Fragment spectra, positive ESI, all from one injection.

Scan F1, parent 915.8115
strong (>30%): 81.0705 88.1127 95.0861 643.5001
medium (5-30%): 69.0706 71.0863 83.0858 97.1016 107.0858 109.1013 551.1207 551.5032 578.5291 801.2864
Ion formula C57H107N2O6+; adduct and structure open. Another ion of the same compound would help confirm this. Estimated probability 0.94. RT = 872 s.
Peaks:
  69.0706 C5H9+
  71.0863 C5H11+
  81.0705 C6H9+
  83.0858 C6H11+
  88.1127 C5H14N+
  95.0861 C7H11+
  97.1016 C7H13+
  107.0858 C8H11+
  109.1013 C8H13+
  551.5032 C35H67O4+

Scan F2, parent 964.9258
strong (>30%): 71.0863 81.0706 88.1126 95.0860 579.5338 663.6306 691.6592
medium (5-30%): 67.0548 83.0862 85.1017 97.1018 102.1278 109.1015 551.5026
Ion formula C61H122NO6+; adduct and structure open. Class: Glycerolipids. Estimated probability 0.98. RT = 865 s.
Peaks:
  67.0548 C5H7+
  71.0863 C5H11+
  81.0706 C6H9+
  83.0862 C6H11+
  85.1017 C6H13+
  95.0860 C7H11+
  97.1018 C7H13+
  109.1015 C8H13+
  551.5026 C35H67O4+
  579.5338 C37H71O4+
  663.6306 C43H83O4+
  691.6592 C45H87O4+

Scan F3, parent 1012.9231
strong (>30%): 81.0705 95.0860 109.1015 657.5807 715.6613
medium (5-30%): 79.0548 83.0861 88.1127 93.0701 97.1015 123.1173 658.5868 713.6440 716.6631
Ion formula C65H122NO6+; adduct and structure open. Class: Glycerolipids. Estimated probability 1.00. RT = 839 s.
Peaks:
  79.0548 C6H7+
  81.0705 C6H9+
  83.0861 C6H11+
  93.0701 C7H9+
  95.0860 C7H11+
  97.1015 C7H13+
  109.1015 C8H13+
  123.1173 C9H15+
  657.5807 C43H77O4+
  713.6440 C47H85O4+
  715.6613 C47H87O4+

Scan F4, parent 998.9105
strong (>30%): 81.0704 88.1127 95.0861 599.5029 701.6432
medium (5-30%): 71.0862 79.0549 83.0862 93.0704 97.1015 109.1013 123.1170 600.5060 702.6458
Ion formula C64H120NO6+; adduct and structure open. Class: Glycerolipids. Estimated probability 1.00. RT = 837 s.
Peaks:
  71.0862 C5H11+
  79.0549 C6H7+
  81.0704 C6H9+
  83.0862 C6H11+
  93.0704 C7H9+
  95.0861 C7H11+
  97.1015 C7H13+
  109.1013 C8H13+
  123.1170 C9H15+
  599.5029 C39H67O4+
  701.6432 C46H85O4+

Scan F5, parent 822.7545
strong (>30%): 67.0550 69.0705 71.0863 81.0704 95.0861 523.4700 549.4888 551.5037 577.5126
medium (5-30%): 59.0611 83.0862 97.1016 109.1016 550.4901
Ion formula C51H100NO6+; adduct and structure open. Estimated probability 1.00. RT = 848 s.
Peaks:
  67.0550 C5H7+
  69.0705 C5H9+
  71.0863 C5H11+
  81.0704 C6H9+
  83.0862 C6H11+
  95.0861 C7H11+
  97.1016 C7H13+
  109.1016 C8H13+
  523.4700 C33H63O4+
  549.4888 C35H65O4+
  551.5037 C35H67O4+
  577.5126 C36H67NO4+•

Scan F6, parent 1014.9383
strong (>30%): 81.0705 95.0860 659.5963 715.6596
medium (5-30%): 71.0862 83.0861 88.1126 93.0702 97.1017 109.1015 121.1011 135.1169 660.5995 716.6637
Ion formula C65H124NO6+; adduct and structure open. Class: Glycerolipids. Estimated probability 0.99. RT = 849 s.
Peaks:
  71.0862 C5H11+
  81.0705 C6H9+
  83.0861 C6H11+
  93.0702 C7H9+
  95.0860 C7H11+
  97.1017 C7H13+
  109.1015 C8H13+
  121.1011 C9H13+
  135.1169 C10H15+
  659.5963 C43H79O4+
  715.6596 C47H87O4+

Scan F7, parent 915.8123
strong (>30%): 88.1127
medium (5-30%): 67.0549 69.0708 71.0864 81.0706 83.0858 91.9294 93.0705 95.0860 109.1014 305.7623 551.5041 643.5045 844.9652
Ion formula C57H107N2O6+; adduct and structure open. Another ion of the same compound would help confirm this. Estimated probability 0.94. RT = 893 s.
Peaks:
  67.0549 C5H7+
  69.0708 C5H9+
  71.0864 C5H11+
  81.0706 C6H9+
  83.0858 C6H11+
  88.1127 C5H14N+
  93.0705 C7H9+
  95.0860 C7H11+
  109.1014 C8H13+
  551.5041 C35H67O4+

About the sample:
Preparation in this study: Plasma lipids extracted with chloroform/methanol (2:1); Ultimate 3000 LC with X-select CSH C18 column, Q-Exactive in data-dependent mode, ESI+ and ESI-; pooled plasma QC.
This injection: run type: pooled QC
Data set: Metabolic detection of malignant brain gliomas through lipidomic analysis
